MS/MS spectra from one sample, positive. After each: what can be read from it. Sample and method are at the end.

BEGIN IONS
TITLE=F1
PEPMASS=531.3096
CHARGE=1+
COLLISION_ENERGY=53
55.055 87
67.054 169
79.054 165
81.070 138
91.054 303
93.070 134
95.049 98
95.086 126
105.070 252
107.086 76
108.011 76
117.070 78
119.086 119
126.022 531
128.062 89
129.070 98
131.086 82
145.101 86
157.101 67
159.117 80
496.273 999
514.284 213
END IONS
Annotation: Ion formula probably C26H47N2O7S+. This ion alone may not settle the call. Observed at 3.1 min.
Peak formulas, by exact mass: 55.055 C4H7+; 67.054 C5H7+; 79.054 C6H7+; 81.070 C6H9+; 91.054 C7H7+; 93.070 C7H9+; 95.049 C6H7O+; 95.086 C7H11+; 105.070 C8H9+; 107.086 C8H11+; 108.011 C2H6NO2S+; 117.070 C9H9+; 119.086 C9H11+; 126.022 C2H8NO3S+; 129.070 C10H9+; 131.086 C10H11+; 145.101 C11H13+; 157.101 C12H13+; 159.117 C12H15+; 496.273 C26H42NO6S+ (loss of H2O + NH3); 514.284 C26H44NO7S+ (loss of NH3)

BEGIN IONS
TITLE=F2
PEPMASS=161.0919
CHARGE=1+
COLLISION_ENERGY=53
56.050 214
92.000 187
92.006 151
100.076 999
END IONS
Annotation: The ion is C6H13N2O3+. May be an in-source fragment. Observed at 2.5 min.
Peak formulas, by exact mass: 56.050 C3H6N+; 100.076 C5H10NO+ (loss of CH3NO2)

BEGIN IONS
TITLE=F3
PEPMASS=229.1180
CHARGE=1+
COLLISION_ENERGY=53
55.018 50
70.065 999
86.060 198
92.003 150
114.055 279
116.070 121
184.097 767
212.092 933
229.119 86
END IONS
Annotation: C10H17N2O4+; most likely C10H16N2O4 as [M+H]+. No structure assigned. Class: Carboxylic acids and derivatives. Observed at 3.1 min.
Peak formulas, by exact mass: 55.018 C3H3O+; 70.065 C4H8N+; 86.060 C4H8NO+; 114.055 C5H8NO2+; 116.070 C5H10NO2+; 184.097 C9H14NO3+ (loss of CH3NO); 212.092 C10H14NO4+ (loss of NH3); 229.119 C10H17N2O4+ (precursor)
Possible structures for C10H16N2O4 [M+H]+ (probability): NC(=O)CCCC(=O)N1CCCC1C(=O)O (in silico) 0.21; something else 0.79

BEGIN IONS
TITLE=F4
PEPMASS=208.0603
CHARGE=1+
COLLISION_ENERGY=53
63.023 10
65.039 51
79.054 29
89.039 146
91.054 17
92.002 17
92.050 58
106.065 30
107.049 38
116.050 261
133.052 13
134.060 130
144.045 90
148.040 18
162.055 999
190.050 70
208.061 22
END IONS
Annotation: C10H10NO4+; most likely C10H9NO4 as [M+H]+. No structure assigned. Class: Indoles and derivatives. Observed at 3.0 min.
Peak formulas, by exact mass: 65.039 C5H5+; 89.039 C7H5+; 92.050 C6H6N+; 116.050 C8H6N+ (loss of C2H4O4); 134.060 C8H8NO+ (loss of C2H2O3); 144.045 C9H6NO+ (loss of CH2O2 + H2O); 162.055 C9H8NO2+ (loss of CH2O2); 190.050 C10H8NO3+ (loss of H2O); 208.061 C10H10NO4+ (precursor)
Possible structures for C10H9NO4 [M+H]+ (probability): 2-(7-hydroxy-2-oxo-1,3-dihydroindol-3-yl)acetic acid, O=C(O)CC1C(=O)Nc2c(O)cccc21 0.14; 2-(6-hydroxy-2-oxo-1,3-dihydroindol-3-yl)acetic acid, O=C(O)CC1C(=O)Nc2cc(O)ccc21 0.05; 2-(5-hydroxy-2-oxo-1,3-dihydroindol-3-yl)acetic acid, O=C(O)CC1C(=O)Nc2ccc(O)cc21 (in silico) 0.03; something else 0.78

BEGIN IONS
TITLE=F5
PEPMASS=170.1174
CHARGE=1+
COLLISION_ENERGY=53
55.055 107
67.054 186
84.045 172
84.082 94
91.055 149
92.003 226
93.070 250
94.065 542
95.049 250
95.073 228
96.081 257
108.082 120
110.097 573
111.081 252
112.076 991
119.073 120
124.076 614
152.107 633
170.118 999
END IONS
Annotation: The ion is C9H16NO2+. Observed at 3.0 min.
Peak formulas, by exact mass: 55.055 C4H7+; 67.054 C5H7+; 84.045 C4H6NO+ (loss of C5H10O); 84.082 C5H10N+ (loss of C4H6O2); 91.055 C7H7+ (loss of C2H9NO2); 93.070 C7H9+ (loss of C2H7NO2); 94.065 C6H8N+ (loss of C3H8O2); 95.049 C6H7O+ (loss of C3H9NO); 96.081 C6H10N+ (loss of C3H6O2); 108.082 C7H10N+ (loss of C2H6O2); 110.097 C7H12N+ (loss of C2H4O2); 111.081 C7H11O+ (loss of C2H5NO); 112.076 C6H10NO+ (loss of C3H6O); 119.073 C8H9N+•; 124.076 C7H10NO+ (loss of C2H6O); 152.107 C9H14NO+ (loss of H2O); 170.118 C9H16NO2+ (precursor)

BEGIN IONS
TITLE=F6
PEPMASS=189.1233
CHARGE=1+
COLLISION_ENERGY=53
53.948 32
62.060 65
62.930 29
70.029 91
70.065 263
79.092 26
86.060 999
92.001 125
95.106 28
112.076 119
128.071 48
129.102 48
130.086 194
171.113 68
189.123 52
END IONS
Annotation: C8H17N2O3+; most likely C8H16N2O3 as [M+H]+. No structure assigned. Observed at 2.9 min.
Peak formulas, by exact mass: 62.060 C2H8NO+; 70.029 C3H4NO+; 70.065 C4H8N+; 86.060 C4H8NO+; 112.076 C6H10NO+ (loss of C2H7NO2); 128.071 C6H10NO2+ (loss of C2H7NO); 129.102 C6H13N2O+ (loss of C2H4O2); 130.086 C6H12NO2+ (loss of C2H5NO); 171.113 C8H15N2O2+ (loss of H2O); 189.123 C8H17N2O3+ (precursor)
Possible structures for C8H16N2O3 [M+H]+ (probability): N-[2-[acetyl(2-hydroxyethyl)amino]ethyl]acetamide, CC(=O)NCCN(CCO)C(C)=O 0.19; CC(=O)NCCCC(=O)NCCO (in silico) 0.06; something else 0.75

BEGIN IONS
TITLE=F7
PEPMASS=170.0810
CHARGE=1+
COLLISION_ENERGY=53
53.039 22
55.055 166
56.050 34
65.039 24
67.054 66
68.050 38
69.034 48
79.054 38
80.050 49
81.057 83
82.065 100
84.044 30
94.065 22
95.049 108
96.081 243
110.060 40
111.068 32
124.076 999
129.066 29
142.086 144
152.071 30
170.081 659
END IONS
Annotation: The ion is C8H12NO3+. Observed at 2.6 min.
Peak formulas, by exact mass: 55.055 C4H7+; 67.054 C5H7+; 69.034 C4H5O+; 80.050 C5H6N+ (loss of C3H6O3); 82.065 C5H8N+ (loss of C3H4O3); 95.049 C6H7O+ (loss of C2H5NO2); 96.081 C6H10N+ (loss of C2H2O3); 110.060 C6H8NO+ (loss of C2H4O2); 124.076 C7H10NO+ (loss of CH2O2); 142.086 C7H12NO2+ (loss of CO); 170.081 C8H12NO3+ (precursor)

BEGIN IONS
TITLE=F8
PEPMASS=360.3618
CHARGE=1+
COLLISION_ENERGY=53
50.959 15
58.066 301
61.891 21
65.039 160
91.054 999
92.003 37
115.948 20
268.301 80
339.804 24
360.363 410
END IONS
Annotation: Cetalkonium, CCCCCCCCCCCCCCCC[N+](C)(C)Cc1ccccc1 or a close isomer (C25H46N, [M]+). Class: Benzene and substituted derivatives. Observed at 3.1 min.
Peak formulas, by exact mass: 58.066 C3H8N+; 65.039 C5H5+; 91.054 C7H7+; 268.301 C18H38N+ (loss of C7H8); 360.363 C25H46N+ (precursor)
Possible structures for C25H46N [M]+ (probability): Cetalkonium, CCCCCCCCCCCCCCCC[N+](C)(C)Cc1ccccc1 0.95; something else 0.05

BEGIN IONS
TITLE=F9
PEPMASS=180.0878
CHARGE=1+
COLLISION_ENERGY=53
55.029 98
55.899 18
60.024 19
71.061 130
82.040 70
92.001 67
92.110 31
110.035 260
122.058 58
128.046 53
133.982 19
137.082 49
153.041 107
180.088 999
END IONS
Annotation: C7H10N5O+; most likely C7H9N5O as [M+H]+. No structure assigned. Class: Imidazopyrimidines. Observed at 2.5 min.
Peak formulas, by exact mass: 55.029 C2H3N2+; 71.061 C3H7N2+; 82.040 C3H4N3+ (loss of C4H6N2O); 92.001 C4N2O+•; 110.035 C4H4N3O+ (loss of C3H6N2); 122.058 C5H6N4+•; 137.082 C6H9N4+ (loss of HNCO); 180.088 C7H10N5O+ (precursor)
Possible structures for C7H9N5O [M+H]+ (probability): CN(C)c1nc2nc[nH]c2c(=O)[nH]1 0.46; something else 0.54

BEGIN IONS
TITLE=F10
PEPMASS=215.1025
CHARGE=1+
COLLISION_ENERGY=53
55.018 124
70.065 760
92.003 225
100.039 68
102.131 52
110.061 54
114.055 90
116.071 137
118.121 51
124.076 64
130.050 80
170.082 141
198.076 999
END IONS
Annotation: The ion is C9H15N2O4+. Class: Carboxylic acids and derivatives. Observed at 3.0 min.
Peak formulas, by exact mass: 55.018 C3H3O+; 70.065 C4H8N+; 100.039 C4H6NO2+; 114.055 C5H8NO2+; 116.071 C5H10NO2+ (loss of C4H5NO2); 124.076 C7H10NO+ (loss of C2H5NO3); 130.050 C5H8NO3+ (loss of C4H7NO); 170.082 C8H12NO3+ (loss of CH3NO); 198.076 C9H12NO4+ (loss of NH3)

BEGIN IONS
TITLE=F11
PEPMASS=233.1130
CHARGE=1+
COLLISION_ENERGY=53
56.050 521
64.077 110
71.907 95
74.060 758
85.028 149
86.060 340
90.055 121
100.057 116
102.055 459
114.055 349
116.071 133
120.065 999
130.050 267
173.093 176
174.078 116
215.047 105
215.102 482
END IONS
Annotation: C9H17N2O5+; most likely C9H16N2O5 as [M+H]+. No structure assigned. Class: Carboxylic acids and derivatives. Observed at 3.0 min.
Peak formulas, by exact mass: 56.050 C3H6N+; 74.060 C3H8NO+; 85.028 C4H5O2+; 86.060 C4H8NO+; 90.055 C3H8NO2+; 102.055 C4H8NO2+; 114.055 C5H8NO2+; 116.071 C5H10NO2+; 120.065 C4H10NO3+; 130.050 C5H8NO3+; 173.093 C7H13N2O3+ (loss of C2H4O2)
Possible structures for C9H16N2O5 [M+H]+ (probability): 2-[[(2S)-2-acetamidopropanoyl]amino]-3-hydroxybutanoic acid, CC(=O)NC(C)C(=O)NC(C(=O)O)C(C)O (in silico) 0.14; 2-(2-acetamidopropanoylamino)-4-hydroxybutanoic acid, CC(=O)NC(C)C(=O)NC(CCO)C(=O)O 0.06; something else 0.80

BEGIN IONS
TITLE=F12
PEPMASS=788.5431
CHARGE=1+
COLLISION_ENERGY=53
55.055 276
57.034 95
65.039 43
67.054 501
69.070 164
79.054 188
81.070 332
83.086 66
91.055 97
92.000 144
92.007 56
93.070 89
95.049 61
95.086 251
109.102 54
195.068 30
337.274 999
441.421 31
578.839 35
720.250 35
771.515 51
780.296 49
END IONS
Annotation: The ion is C42H79NO10P+. Class: Glycerophospholipids. Observed at 2.6 min.
Peak formulas, by exact mass: 55.055 C4H7+; 57.034 C3H5O+; 65.039 C5H5+; 67.054 C5H7+; 69.070 C5H9+; 79.054 C6H7+; 81.070 C6H9+; 83.086 C6H11+; 91.055 C7H7+; 93.070 C7H9+; 95.049 C6H7O+; 95.086 C7H11+; 109.102 C8H13+; 337.274 C21H37O3+

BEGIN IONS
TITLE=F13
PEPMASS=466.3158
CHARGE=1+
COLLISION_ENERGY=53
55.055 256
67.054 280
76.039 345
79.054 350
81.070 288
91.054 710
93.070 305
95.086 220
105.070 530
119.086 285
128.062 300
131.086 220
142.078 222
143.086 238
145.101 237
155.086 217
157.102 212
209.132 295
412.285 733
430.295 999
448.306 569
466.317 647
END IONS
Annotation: [M+H]+ of C26H43NO6. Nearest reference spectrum glycocholic acid, C1(C(C)CCC(=O)NCC(=O)O)CCC2C3C(O)CC4CC(O)CCC4(C)C3CC(O)C12C; the fit is partial, so an isomer is as likely. Compound class: Lipids and lipid-like molecules / Steroids and steroid derivatives. Observed at 2.7 min.
Peak formulas, by exact mass: 55.055 C4H7+; 67.054 C5H7+; 76.039 C2H6NO2+; 79.054 C6H7+; 81.070 C6H9+; 91.054 C7H7+; 93.070 C7H9+; 95.086 C7H11+; 105.070 C8H9+; 119.086 C9H11+; 131.086 C10H11+; 143.086 C11H11+; 145.101 C11H13+; 155.086 C12H11+; 157.102 C12H13+; 209.132 C16H17+; 412.285 C26H38NO3+ (loss of 3 H2O); 430.295 C26H40NO4+ (loss of 2 H2O); 448.306 C26H42NO5+ (loss of H2O); 466.317 C26H44NO6+ (precursor)

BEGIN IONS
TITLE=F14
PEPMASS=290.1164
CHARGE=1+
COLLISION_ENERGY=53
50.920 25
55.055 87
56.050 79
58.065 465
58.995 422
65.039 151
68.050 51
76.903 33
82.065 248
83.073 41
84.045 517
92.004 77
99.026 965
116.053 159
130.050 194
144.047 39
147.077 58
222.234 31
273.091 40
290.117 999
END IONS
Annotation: Ion C11H20N3O4S+; neutral C11H19N3O4S, RDBE 4; structure open. Observed at 2.9 min.
Peak formulas, by exact mass: 55.055 C4H7+; 56.050 C3H6N+; 58.065 C3H8N+; 58.995 C2H3S+; 65.039 C5H5+; 68.050 C4H6N+; 82.065 C5H8N+; 84.045 C4H6NO+; 99.026 C5H7S+; 116.053 C5H10NS+; 130.050 C5H8NO3+; 147.077 C5H11N2O3+; 273.091 C11H17N2O4S+ (loss of NH3); 290.117 C11H20N3O4S+ (precursor)

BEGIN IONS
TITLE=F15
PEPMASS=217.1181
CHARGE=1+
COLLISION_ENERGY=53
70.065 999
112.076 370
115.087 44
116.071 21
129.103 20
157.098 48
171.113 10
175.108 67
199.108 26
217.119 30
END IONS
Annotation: 2,5-Bis(acetylamino)pentanoic acid, C9H16N2O4, [M+H]+, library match (level 2). SMILES O=C(C)NCCCC(NC(C)=O)C(=O)O A positional isomer or stereoisomer could give the same spectrum. Compound class: Carboxylic acids and derivatives. Observed at 2.8 min.
Peak formulas, by exact mass: 70.065 C4H8N+; 112.076 C6H10NO+; 115.087 C5H11N2O+; 116.071 C5H10NO2+; 129.103 C6H13N2O+ (loss of C3H4O3); 157.098 C7H13N2O2+ (loss of C2H4O2); 171.113 C8H15N2O2+ (loss of CH2O2); 175.108 C7H15N2O3+ (loss of C2H2O); 199.108 C9H15N2O3+ (loss of H2O); 217.119 C9H17N2O4+ (precursor)

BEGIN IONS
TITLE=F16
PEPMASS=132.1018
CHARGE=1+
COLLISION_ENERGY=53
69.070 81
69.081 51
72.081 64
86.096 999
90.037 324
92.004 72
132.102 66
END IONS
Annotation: C6H14NO2+; most likely C6H13NO2 as [M+H]+. No structure assigned. Class: Carboxylic acids and derivatives. Observed at 2.8 min.
Peak formulas, by exact mass: 69.070 C5H9+ (loss of CH5NO2); 72.081 C4H10N+ (loss of C2H4O2); 86.096 C5H12N+ (loss of CH2O2); 132.102 C6H14NO2+ (precursor)
Possible structures for C6H13NO2 [M+H]+ (probability): Leucine, CC(C)CC(N)C(=O)O 0.30; Norleucine, CCCCC(N)C(=O)O 0.03; something else 0.67

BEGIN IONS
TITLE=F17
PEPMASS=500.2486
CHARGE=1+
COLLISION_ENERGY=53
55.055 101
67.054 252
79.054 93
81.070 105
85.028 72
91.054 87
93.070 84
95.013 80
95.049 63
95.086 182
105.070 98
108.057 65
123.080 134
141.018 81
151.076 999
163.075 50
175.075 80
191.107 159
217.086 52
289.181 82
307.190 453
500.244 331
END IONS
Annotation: C24H38NO10+; most likely C24H34O10 as [M+NH4]+. No structure assigned. Observed at 2.9 min.
Peak formulas, by exact mass: 55.055 C4H7+; 67.054 C5H7+; 79.054 C6H7+; 81.070 C6H9+; 85.028 C4H5O2+; 91.054 C7H7+; 93.070 C7H9+; 95.013 C5H3O2+; 95.049 C6H7O+; 95.086 C7H11+; 105.070 C8H9+; 123.080 C8H11O+; 141.018 C6H5O4+; 151.076 C9H11O2+; 163.075 C10H11O2+; 175.075 C11H11O2+; 191.107 C12H15O2+; 217.086 C13H13O3+; 289.181 C18H25O3+; 307.190 C18H27O4+; 500.244 C24H38NO10+ (precursor)

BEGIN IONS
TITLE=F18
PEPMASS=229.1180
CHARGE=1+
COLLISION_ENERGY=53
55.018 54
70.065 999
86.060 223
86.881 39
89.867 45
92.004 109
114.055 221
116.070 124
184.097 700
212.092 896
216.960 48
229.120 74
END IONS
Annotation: C10H17N2O4+; most likely C10H16N2O4 as [M+H]+. No structure assigned. Class: Carboxylic acids and derivatives. Observed at 2.7 min.
Peak formulas, by exact mass: 55.018 C3H3O+; 70.065 C4H8N+; 86.060 C4H8NO+; 114.055 C5H8NO2+; 116.070 C5H10NO2+; 184.097 C9H14NO3+ (loss of CH3NO); 212.092 C10H14NO4+ (loss of NH3); 229.120 C10H17N2O4+ (precursor)
Possible structures for C10H16N2O4 [M+H]+ (probability): NC(=O)CCCC(=O)N1CCCC1C(=O)O (in silico) 0.21; something else 0.79

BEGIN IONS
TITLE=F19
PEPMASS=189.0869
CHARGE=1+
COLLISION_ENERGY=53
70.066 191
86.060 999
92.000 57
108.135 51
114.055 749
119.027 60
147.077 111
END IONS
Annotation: C7H13N2O4+; most likely C7H12N2O4 as [M+H]+. No structure assigned. Class: Carboxylic acids and derivatives. Observed at 2.6 min.
Peak formulas, by exact mass: 70.066 C4H8N+; 86.060 C4H8NO+; 114.055 C5H8NO2+ (loss of C2H5NO2); 147.077 C5H11N2O3+ (loss of C2H2O)
Possible structures for C7H12N2O4 [M+H]+ (probability): 2-[[(2R)-2-acetamidopropanoyl]amino]acetic acid, CC(=O)NC(C)C(=O)NCC(=O)O 0.16; something else 0.84

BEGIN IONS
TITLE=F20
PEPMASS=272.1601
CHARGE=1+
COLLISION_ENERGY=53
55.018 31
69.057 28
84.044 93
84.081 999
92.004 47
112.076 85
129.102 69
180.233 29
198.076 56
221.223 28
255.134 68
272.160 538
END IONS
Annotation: Best formula C12H21N3O4 as [M+H]+; not identified further. Observed at 3.0 min.
Peak formulas, by exact mass: 84.044 C4H6NO+; 84.081 C5H10N+; 112.076 C6H10NO+; 129.102 C6H13N2O+; 198.076 C9H12NO4+ (loss of C3H10N2); 255.134 C12H19N2O4+ (loss of NH3); 272.160 C12H22N3O4+ (precursor)

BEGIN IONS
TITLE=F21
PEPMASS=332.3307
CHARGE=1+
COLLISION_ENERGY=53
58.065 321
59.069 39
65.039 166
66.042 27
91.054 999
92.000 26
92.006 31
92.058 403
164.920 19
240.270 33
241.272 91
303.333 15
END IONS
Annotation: Benzyl-dimethyl-tetradecylammonium, CCCCCCCCCCCCCC[N+](C)(C)Cc1ccccc1 or a close isomer (C23H42N, [M]+). Class: Benzene and substituted derivatives. Observed at 3.0 min.
Peak formulas, by exact mass: 58.065 C3H8N+; 65.039 C5H5+; 91.054 C7H7+
Possible structures for C23H42N [M]+ (probability): Benzyl-dimethyl-tetradecylammonium, CCCCCCCCCCCCCC[N+](C)(C)Cc1ccccc1 0.95; something else 0.05

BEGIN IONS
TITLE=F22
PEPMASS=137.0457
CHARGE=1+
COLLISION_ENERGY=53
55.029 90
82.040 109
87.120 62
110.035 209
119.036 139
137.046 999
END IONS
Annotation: C5H5N4O+; most likely C5H4N4O as [M+H]+. No structure assigned. Observed at 3.1 min.
Peak formulas, by exact mass: 55.029 C2H3N2+ (loss of C3H2N2O); 82.040 C3H4N3+ (loss of C2HNO); 110.035 C4H4N3O+ (loss of HCN); 119.036 C5H3N4+ (loss of H2O); 137.046 C5H5N4O+ (precursor)
Possible structures for C5H4N4O [M+H]+ (probability): Hypoxanthine, Oc1ncnc2nc[nH]c12 0.34; Allopurinol, Oc1ncnc2n[nH]cc12 0.14; 8H-purin-2-ol, Oc1ncc2c(n1)=NCN=2 0.06; something else 0.46

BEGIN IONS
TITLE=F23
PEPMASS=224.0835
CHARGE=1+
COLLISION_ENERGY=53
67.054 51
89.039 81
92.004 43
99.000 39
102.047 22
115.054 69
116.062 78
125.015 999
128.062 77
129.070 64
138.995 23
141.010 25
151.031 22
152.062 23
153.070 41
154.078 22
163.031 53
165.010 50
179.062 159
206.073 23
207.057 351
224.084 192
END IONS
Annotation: C12H14ClNO, [M+H]+: Norketamine or an isomer (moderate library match). c1cccc(C2(N)CCCCC2=O)c1Cl. Belongs to Benzenoids > Benzene and substituted derivatives. Observed at 2.6 min.
Peak formulas, by exact mass: 67.054 C5H7+; 115.054 C9H7+; 125.015 C7H6Cl+ (loss of C5H9NO); 129.070 C10H9+ (loss of C2H6ClNO); 138.995 C7H4ClO+ (loss of C5H11N); 141.010 C7H6ClO+ (loss of C5H9N); 151.031 C9H8Cl+ (loss of C3H7NO); 163.031 C10H8Cl+ (loss of C2H7NO); 165.010 C9H6ClO+ (loss of C3H9N); 179.062 C11H12Cl+ (loss of CH3NO); 206.073 C12H13ClN+ (loss of H2O); 207.057 C12H12ClO+ (loss of NH3); 224.084 C12H15ClNO+ (precursor)

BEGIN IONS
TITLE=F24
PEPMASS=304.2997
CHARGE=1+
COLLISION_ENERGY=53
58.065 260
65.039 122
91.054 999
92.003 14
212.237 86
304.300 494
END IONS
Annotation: Benzododecinium, CCCCCCCCCCCC[N+](C)(C)Cc1ccccc1 or a close isomer (C21H38N, [M]+). Class: Benzene and substituted derivatives. Observed at 3.2 min.
Peak formulas, by exact mass: 58.065 C3H8N+; 65.039 C5H5+; 91.054 C7H7+; 212.237 C14H30N+ (loss of C7H8); 304.300 C21H38N+ (precursor)
Possible structures for C21H38N [M]+ (probability): Benzododecinium, CCCCCCCCCCCC[N+](C)(C)Cc1ccccc1 0.97; something else 0.03

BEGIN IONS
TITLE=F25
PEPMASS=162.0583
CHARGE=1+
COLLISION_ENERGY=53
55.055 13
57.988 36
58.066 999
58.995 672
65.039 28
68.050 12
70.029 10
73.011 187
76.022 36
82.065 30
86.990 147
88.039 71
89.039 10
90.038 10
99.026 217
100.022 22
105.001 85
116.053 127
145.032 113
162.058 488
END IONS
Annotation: The ion is C6H12NO2S+. Class: Carboxylic acids and derivatives. Observed at 3.0 min.
Peak formulas, by exact mass: 58.066 C3H8N+; 58.995 C2H3S+; 73.011 C3H5S+ (loss of C3H7NO2); 86.990 C3H3OS+ (loss of C3H9NO); 88.039 C3H6NO2+ (loss of C3H6S); 99.026 C5H7S+ (loss of CH5NO2); 105.001 C3H5O2S+ (loss of C3H7N); 116.053 C5H10NS+ (loss of CH2O2); 145.032 C6H9O2S+ (loss of NH3); 162.058 C6H12NO2S+ (precursor)

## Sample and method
Species: Mus musculus
Mass spectrometer: Thermo Q Exactive Orbitrap
Time: 4 h after injection
Material: duodenum intestinal content
Treatment: vehicle (saline)
Run details: sample source: Intestinal content; treatment group: Vehicle; chromatography: HILIC; Merck SeQuant ZIC-HILIC (150 x 2.1 mm, 5 µm)
Dataset: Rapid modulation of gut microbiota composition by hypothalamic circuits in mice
